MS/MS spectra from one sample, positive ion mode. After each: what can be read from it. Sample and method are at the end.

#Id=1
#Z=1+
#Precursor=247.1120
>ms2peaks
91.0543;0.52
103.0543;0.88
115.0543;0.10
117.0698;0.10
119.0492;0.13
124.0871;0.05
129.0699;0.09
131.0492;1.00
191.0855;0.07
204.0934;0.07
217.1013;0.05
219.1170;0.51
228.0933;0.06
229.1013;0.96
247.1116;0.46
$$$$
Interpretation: Composition C18H15O+; not identified further. Retention time: 206 s.
Fragment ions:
91.0543: C7H7+
103.0543: C8H7+
115.0543: C9H7+
117.0698: C9H9+
119.0492: C8H7O+
129.0699: C10H9+
131.0492: C9H7O+
191.0855: C15H11+ (loss of C3H4O)
217.1013: C17H13+ (loss of CH2O)
219.1170: C17H15+ (loss of CO)
229.1013: C18H13+ (loss of H2O)
247.1116: precursor

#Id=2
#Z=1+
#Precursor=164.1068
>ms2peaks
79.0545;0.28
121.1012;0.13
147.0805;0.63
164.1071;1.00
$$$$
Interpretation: Composition C10H14NO+; not identified further. Retention time: 207 s.
Fragment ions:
79.0545: C6H7+ (loss of C4H7NO)
121.1012: C9H13+ (loss of HNCO)
147.0805: C10H11O+ (loss of NH3)
164.1071: precursor

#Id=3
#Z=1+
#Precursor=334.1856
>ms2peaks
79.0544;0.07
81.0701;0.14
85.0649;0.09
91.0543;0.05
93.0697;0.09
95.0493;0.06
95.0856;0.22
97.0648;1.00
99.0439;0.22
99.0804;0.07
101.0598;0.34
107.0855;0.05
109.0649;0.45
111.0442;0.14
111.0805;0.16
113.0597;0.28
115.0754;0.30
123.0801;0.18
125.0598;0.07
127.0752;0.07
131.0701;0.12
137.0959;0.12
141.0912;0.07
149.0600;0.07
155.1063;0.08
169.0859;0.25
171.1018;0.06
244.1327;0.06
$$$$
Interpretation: Likely formula C15H24O7 ([M+NH4]+, ion C15H28NO7+). Retention time: 208 s.
Fragment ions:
79.0544: C6H7+
81.0701: C6H9+
85.0649: C5H9O+
91.0543: C7H7+
93.0697: C7H9+
95.0493: C6H7O+
95.0856: C7H11+
97.0648: C6H9O+
99.0439: C5H7O2+
99.0804: C6H11O+
101.0598: C5H9O2+
107.0855: C8H11+
109.0649: C7H9O+
111.0442: C6H7O2+
111.0805: C7H11O+
113.0597: C6H9O2+
115.0754: C6H11O2+
125.0598: C7H9O2+
127.0752: C7H11O2+
131.0701: C6H11O3+
137.0959: C9H13O+
141.0912: C8H13O2+
149.0600: C9H9O2+
155.1063: C9H15O2+
169.0859: C9H13O3+
171.1018: C9H15O3+
244.1327: C15H18NO2+ (loss of H10O5)

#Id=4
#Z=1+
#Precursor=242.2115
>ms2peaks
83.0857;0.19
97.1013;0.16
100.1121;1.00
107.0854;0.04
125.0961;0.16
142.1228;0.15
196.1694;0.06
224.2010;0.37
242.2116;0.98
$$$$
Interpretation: Likely formula C14H27NO2 ([M+H]+, ion C14H28NO2+). Retention time: 208 s.
Ranked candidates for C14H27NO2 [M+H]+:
15% O=C(CCCCCCCO)NC1CCCCC1 (in silico)
85% something else
Fragment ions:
83.0857: C6H11+
97.1013: C7H13+
100.1121: C6H14N+
107.0854: C8H11+
125.0961: C8H13O+
142.1228: C8H16NO+
196.1694: C12H22NO+ (loss of C2H6O)
224.2010: C14H26NO+ (loss of H2O)
242.2116: precursor

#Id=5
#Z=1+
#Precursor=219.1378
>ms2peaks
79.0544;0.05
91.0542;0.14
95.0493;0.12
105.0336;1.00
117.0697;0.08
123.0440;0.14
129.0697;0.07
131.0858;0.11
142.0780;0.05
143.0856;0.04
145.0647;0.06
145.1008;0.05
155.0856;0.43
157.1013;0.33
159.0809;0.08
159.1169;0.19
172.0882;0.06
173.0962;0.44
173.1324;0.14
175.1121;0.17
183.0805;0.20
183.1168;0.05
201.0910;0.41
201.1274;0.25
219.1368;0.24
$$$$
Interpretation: Composition C14H19O2+; not identified further. Retention time: 208 s.
Fragment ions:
79.0544: C6H7+
91.0542: C7H7+
95.0493: C6H7O+
105.0336: C7H5O+
117.0697: C9H9+
123.0440: C7H7O2+ (loss of C7H12)
129.0697: C10H9+ (loss of C4H10O2)
131.0858: C10H11+ (loss of C4H8O2)
143.0856: C11H11+ (loss of C3H8O2)
145.0647: C10H9O+ (loss of C4H10O)
145.1008: C11H13+ (loss of C3H6O2)
155.0856: C12H11+ (loss of C2H8O2)
157.1013: C12H13+ (loss of C2H6O2)
159.0809: C11H11O+ (loss of C3H8O)
159.1169: C12H15+ (loss of C2H4O2)
173.0962: C12H13O+ (loss of C2H6O)
173.1324: C13H17+ (loss of CH2O2)
175.1121: C12H15O+ (loss of C2H4O)
183.1168: C14H15+ (loss of 2 H2O)
201.1274: C14H17O+ (loss of H2O)
219.1368: precursor

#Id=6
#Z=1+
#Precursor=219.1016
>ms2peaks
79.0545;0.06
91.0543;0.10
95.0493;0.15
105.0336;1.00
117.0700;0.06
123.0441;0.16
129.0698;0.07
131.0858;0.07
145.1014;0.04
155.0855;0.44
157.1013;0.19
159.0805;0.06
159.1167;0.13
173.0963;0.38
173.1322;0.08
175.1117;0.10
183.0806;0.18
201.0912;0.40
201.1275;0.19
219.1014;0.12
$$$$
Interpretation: Composition C13H15O3+; not identified further. Retention time: 209 s.
Fragment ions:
79.0545: C6H7+
91.0543: C7H7+
95.0493: C6H7O+
105.0336: C7H5O+
117.0700: C9H9+
123.0441: C7H7O2+ (loss of C6H8O)
129.0698: C10H9+ (loss of C3H6O3)
131.0858: C10H11+ (loss of C3H4O3)
145.1014: C11H13+ (loss of C2H2O3)
155.0855: C12H11+ (loss of CH2O2 + H2O)
157.1013: C12H13+ (loss of CH2O3)
159.0805: C11H11O+ (loss of C2H4O2)
173.0963: C12H13O+ (loss of CH2O2)
175.1117: C12H15O+ (loss of CO2)
183.0806: C13H11O+ (loss of 2 H2O)
201.0912: C13H13O2+ (loss of H2O)
219.1014: precursor

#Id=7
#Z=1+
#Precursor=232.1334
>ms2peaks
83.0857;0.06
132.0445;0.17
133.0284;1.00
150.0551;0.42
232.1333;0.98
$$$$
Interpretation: Likely formula C14H17NO2 ([M+H]+, ion C14H18NO2+). Retention time: 210 s.
Ranked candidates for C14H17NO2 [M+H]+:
31% 3-(cyclohexylamino)-3H-2-benzofuran-1-one, O=C1OC(NC2CCCCC2)c2ccccc21
3% 2-cyclohexyl-3-hydroxy-3H-isoindol-1-one, O=C1c2ccccc2C(O)N1C1CCCCC1
66% something else
Fragment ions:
83.0857: C6H11+
132.0445: C8H6NO+
133.0284: C8H5O2+ (loss of C6H13N)
150.0551: C8H8NO2+ (loss of C6H10)
232.1333: precursor

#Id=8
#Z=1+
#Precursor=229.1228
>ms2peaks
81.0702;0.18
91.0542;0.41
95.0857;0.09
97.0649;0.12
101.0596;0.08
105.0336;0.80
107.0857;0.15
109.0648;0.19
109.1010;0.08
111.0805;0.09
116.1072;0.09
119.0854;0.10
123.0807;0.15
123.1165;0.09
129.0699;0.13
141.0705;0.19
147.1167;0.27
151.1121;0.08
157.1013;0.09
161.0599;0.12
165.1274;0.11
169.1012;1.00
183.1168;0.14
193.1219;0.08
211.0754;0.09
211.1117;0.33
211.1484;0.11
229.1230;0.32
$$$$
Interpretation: Composition C15H17O2+; not identified further. Retention time: 210 s.
Fragment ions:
81.0702: C6H9+
91.0542: C7H7+
95.0857: C7H11+
97.0649: C6H9O+
101.0596: C5H9O2+
105.0336: C7H5O+
107.0857: C8H11+
109.0648: C7H9O+
109.1010: C8H13+
111.0805: C7H11O+
119.0854: C9H11+
129.0699: C10H9+
141.0705: C11H9+ (loss of C4H8O2)
147.1167: C11H15+ (loss of C4H2O2)
157.1013: C12H13+ (loss of C3H4O2)
161.0599: C10H9O2+ (loss of C5H8)
169.1012: C13H13+ (loss of C2H4O2)
183.1168: C14H15+ (loss of CH2O2)
211.1117: C15H15O+ (loss of H2O)
229.1230: precursor

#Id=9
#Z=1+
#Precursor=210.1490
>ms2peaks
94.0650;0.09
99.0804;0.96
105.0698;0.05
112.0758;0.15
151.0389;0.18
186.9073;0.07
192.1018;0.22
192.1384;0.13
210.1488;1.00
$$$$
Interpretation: Likely formula C12H19NO2 ([M+H]+, ion C12H20NO2+). Retention time: 212 s.
Fragment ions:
94.0650: C6H8N+
99.0804: C6H11O+
105.0698: C8H9+
112.0758: C6H10NO+ (loss of C6H10O)
192.1384: C12H18NO+ (loss of H2O)
210.1488: precursor

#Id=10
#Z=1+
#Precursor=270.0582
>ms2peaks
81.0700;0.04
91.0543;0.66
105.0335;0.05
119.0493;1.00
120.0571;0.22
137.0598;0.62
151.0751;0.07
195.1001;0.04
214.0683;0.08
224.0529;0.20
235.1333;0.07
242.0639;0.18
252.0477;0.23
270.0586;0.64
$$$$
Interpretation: Likely formula C15H11NO2S ([M+H]+, ion C15H12NO2S+). Retention time: 213 s.
Ranked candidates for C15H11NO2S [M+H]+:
9% O=C(COc1nc2ccccc2s1)c1ccccc1 (in silico)
5% 3-phenacyl-1,3-benzothiazol-2-one, O=C(Cn1c(=O)sc2ccccc21)c1ccccc1
86% something else
Fragment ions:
91.0543: C7H7+
105.0335: C7H5O+
119.0493: C8H7O+
120.0571: C8H8O+•
214.0683: C13H12NS+ (loss of C2O2)
224.0529: C14H10NS+ (loss of CH2O2)
242.0639: C14H12NOS+ (loss of CO)
252.0477: C15H10NOS+ (loss of H2O)
270.0586: precursor

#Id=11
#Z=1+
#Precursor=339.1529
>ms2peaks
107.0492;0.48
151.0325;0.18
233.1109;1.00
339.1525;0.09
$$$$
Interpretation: Likely formula C20H22N2OS ([M+H]+, ion C20H23N2OS+). Retention time: 214 s.
Fragment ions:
107.0492: C7H7O+
151.0325: C7H7N2S+
233.1109: C13H17N2S+
339.1525: precursor

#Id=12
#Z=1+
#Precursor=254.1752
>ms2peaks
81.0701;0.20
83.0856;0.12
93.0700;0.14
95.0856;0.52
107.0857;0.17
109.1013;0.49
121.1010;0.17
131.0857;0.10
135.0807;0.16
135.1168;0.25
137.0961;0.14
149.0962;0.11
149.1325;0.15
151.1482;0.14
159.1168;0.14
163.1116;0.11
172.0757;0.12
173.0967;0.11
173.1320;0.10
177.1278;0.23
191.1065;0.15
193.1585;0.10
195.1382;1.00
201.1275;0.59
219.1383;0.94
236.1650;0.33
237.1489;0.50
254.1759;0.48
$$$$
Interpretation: Composition C14H24NO3+; not identified further. Retention time: 214 s.
Fragment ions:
81.0701: C6H9+
83.0856: C6H11+
93.0700: C7H9+
95.0856: C7H11+
107.0857: C8H11+
109.1013: C8H13+
121.1010: C9H13+
131.0857: C10H11+
135.0807: C9H11O+
135.1168: C10H15+
137.0961: C9H13O+
149.0962: C10H13O+
149.1325: C11H17+
151.1482: C11H19+
159.1168: C12H15+ (loss of C2H9NO3)
163.1116: C11H15O+ (loss of C3H9NO2)
173.0967: C12H13O+ (loss of C2H11NO2)
173.1320: C13H17+ (loss of CH7NO3)
177.1278: C12H17O+ (loss of C2H7NO2)
191.1065: C12H15O2+ (loss of C2H9NO)
193.1585: C13H21O+ (loss of CH3NO2)
195.1382: C12H19O2+ (loss of C2H5NO)
201.1275: C14H17O+ (loss of 2 H2O + NH3)
219.1383: C14H19O2+ (loss of H2O + NH3)
236.1650: C14H22NO2+ (loss of H2O)
237.1489: C14H21O3+ (loss of NH3)
254.1759: precursor

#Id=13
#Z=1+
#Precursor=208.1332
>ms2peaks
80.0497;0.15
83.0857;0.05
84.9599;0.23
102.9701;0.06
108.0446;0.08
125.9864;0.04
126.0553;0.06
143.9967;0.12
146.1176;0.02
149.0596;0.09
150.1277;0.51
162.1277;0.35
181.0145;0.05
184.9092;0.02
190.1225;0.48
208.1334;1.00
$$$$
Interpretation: Composition C12H18NO2+; not identified further. Retention time: 216 s.
Fragment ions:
80.0497: C5H6N+
83.0857: C6H11+
108.0446: C6H6NO+
126.0553: C6H8NO2+ (loss of C6H10)
149.0596: C9H9O2+ (loss of C3H9N)
150.1277: C10H16N+ (loss of C2H2O2)
162.1277: C11H16N+ (loss of CH2O2)
190.1225: C12H16NO+ (loss of H2O)
208.1334: precursor

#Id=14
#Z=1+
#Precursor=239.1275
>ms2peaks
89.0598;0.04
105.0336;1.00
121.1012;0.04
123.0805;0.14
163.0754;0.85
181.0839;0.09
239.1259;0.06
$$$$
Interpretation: Likely formula C13H18O4 ([M+H]+, ion C13H19O4+). Retention time: 218 s.
Fragment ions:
89.0598: C4H9O2+
105.0336: C7H5O+
121.1012: C9H13+
163.0754: C10H11O2+ (loss of C3H8O2)
239.1259: precursor

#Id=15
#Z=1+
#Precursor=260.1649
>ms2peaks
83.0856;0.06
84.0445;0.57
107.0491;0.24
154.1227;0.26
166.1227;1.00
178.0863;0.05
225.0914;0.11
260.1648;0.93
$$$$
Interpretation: Composition C16H22NO2+; not identified further. Retention time: 221 s.
Fragment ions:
83.0856: C6H11+
84.0445: C4H6NO+
107.0491: C7H7O+
154.1227: C9H16NO+
166.1227: C10H16NO+ (loss of C6H6O)
178.0863: C10H12NO2+ (loss of C6H10)
260.1648: precursor

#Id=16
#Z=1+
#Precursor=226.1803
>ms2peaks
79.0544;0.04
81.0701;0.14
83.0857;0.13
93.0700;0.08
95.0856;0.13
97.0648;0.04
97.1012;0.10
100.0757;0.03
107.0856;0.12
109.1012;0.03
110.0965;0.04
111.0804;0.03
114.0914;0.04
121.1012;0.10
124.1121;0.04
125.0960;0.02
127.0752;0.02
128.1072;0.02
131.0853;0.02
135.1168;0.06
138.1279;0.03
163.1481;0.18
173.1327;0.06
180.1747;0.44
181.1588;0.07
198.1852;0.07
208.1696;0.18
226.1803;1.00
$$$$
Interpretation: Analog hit: Brassylic acid | O=C(O)CCCCCCCCCCCC(=O)O | [M+H-H2O]+ | delta -0.9840 | +HN -O. That gives C13H24NO2+. Most simply O replaced by NH (such as acid to amide), position undetermined. The formula is firmer than the structure. Retention time: 222 s.
Fragment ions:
79.0544: C6H7+
81.0701: C6H9+
83.0857: C6H11+
93.0700: C7H9+
95.0856: C7H11+
97.0648: C6H9O+
97.1012: C7H13+
100.0757: C5H10NO+
107.0856: C8H11+
109.1012: C8H13+
110.0965: C7H12N+
111.0804: C7H11O+
114.0914: C6H12NO+
121.1012: C9H13+
124.1121: C8H14N+
125.0960: C8H13O+
128.1072: C7H14NO+ (loss of C6H10O)
131.0853: C10H11+ (loss of C3H13NO2)
135.1168: C10H15+ (loss of C3H9NO2)
138.1279: C9H16N+ (loss of C4H8O2)
163.1481: C12H19+ (loss of CH5NO2)
173.1327: C13H17+ (loss of 2 H2O + NH3)
180.1747: C12H22N+ (loss of CH2O2)
181.1588: C12H21O+ (loss of CH3NO)
208.1696: C13H22NO+ (loss of H2O)
226.1803: precursor

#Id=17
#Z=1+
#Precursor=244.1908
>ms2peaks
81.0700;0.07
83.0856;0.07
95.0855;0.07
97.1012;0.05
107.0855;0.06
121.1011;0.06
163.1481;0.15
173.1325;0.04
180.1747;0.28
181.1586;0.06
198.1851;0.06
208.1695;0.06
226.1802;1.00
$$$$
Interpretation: Likely formula C13H25NO3 ([M+H]+, ion C13H26NO3+). Retention time: 223 s.
Ranked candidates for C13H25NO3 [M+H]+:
21% 13-amino-13-oxotridecanoic acid, NC(=O)CCCCCCCCCCCC(=O)O (in silico)
79% something else
Fragment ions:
81.0700: C6H9+
83.0856: C6H11+
95.0855: C7H11+
97.1012: C7H13+
107.0855: C8H11+
121.1011: C9H13+
163.1481: C12H19+ (loss of CH7NO3)
173.1325: C13H17+ (loss of H9NO3)
180.1747: C12H22N+ (loss of CH2O2 + H2O)
181.1586: C12H21O+ (loss of CH5NO2)
198.1851: C12H24NO+ (loss of CH2O2)
208.1695: C13H22NO+ (loss of 2 H2O)
226.1802: C13H24NO2+ (loss of H2O)

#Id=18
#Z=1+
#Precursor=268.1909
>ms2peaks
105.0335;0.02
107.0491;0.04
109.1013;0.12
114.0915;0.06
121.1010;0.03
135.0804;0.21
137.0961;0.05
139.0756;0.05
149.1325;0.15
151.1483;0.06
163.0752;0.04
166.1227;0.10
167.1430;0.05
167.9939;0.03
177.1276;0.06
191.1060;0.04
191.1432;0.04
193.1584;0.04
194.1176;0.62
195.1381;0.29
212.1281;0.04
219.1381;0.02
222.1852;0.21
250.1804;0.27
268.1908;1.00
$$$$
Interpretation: Composition C15H26NO3+; not identified further. Retention time: 223 s.
Fragment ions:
105.0335: C7H5O+
107.0491: C7H7O+
109.1013: C8H13+
114.0915: C6H12NO+
121.1010: C9H13+
135.0804: C9H11O+
137.0961: C9H13O+
139.0756: C8H11O2+
149.1325: C11H17+
151.1483: C11H19+
166.1227: C10H16NO+
167.1430: C11H19O+
177.1276: C12H17O+ (loss of C3H9NO2)
191.1060: C12H15O2+ (loss of C3H11NO)
191.1432: C13H19O+ (loss of C2H7NO2)
193.1584: C13H21O+ (loss of C2H5NO2)
194.1176: C11H16NO2+ (loss of C4H10O)
195.1381: C12H19O2+ (loss of C3H7NO)
212.1281: C11H18NO3+ (loss of C4H8)
219.1381: C14H19O2+ (loss of CH7NO)
222.1852: C14H24NO+ (loss of CH2O2)
250.1804: C15H24NO2+ (loss of H2O)
268.1908: precursor

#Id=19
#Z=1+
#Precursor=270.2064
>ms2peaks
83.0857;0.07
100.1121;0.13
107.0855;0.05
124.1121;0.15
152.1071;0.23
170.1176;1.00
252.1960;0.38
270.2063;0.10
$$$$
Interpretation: Likely formula C15H27NO3 ([M+H]+, ion C15H28NO3+). Retention time: 224 s.
Fragment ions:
83.0857: C6H11+
100.1121: C6H14N+
107.0855: C8H11+
124.1121: C8H14N+
152.1071: C9H14NO+
170.1176: C9H16NO2+
252.1960: C15H26NO2+ (loss of H2O)
270.2063: precursor

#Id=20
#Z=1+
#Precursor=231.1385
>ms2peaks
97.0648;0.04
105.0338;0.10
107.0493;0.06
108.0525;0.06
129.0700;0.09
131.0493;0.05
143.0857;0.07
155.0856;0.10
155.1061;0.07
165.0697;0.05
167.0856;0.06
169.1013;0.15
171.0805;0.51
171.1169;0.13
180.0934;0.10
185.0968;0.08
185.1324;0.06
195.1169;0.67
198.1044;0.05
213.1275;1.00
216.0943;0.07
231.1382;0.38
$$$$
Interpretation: Composition C15H19O2+; not identified further. Retention time: 225 s.
Fragment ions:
97.0648: C6H9O+
105.0338: C7H5O+
107.0493: C7H7O+
129.0700: C10H9+
131.0493: C9H7O+
143.0857: C11H11+ (loss of C4H8O2)
155.0856: C12H11+ (loss of C3H8O2)
155.1061: C9H15O2+ (loss of C6H4)
165.0697: C13H9+ (loss of C2H10O2)
167.0856: C13H11+ (loss of C2H8O2)
169.1013: C13H13+ (loss of C2H6O2)
171.0805: C12H11O+ (loss of C3H8O)
171.1169: C13H15+ (loss of C2H4O2)
185.0968: C13H13O+ (loss of C2H6O)
185.1324: C14H17+ (loss of CH2O2)
195.1169: C15H15+ (loss of 2 H2O)
213.1275: C15H17O+ (loss of H2O)
231.1382: precursor

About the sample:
Species: Marinobacter
MS platform: Q Exactive
Preparation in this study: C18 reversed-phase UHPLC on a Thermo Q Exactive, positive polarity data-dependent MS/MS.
Sample metadata: treatment: iron 3 mM
Study: Bacterial inhibitory zone exp 20190118
Tags: bacteria
Repository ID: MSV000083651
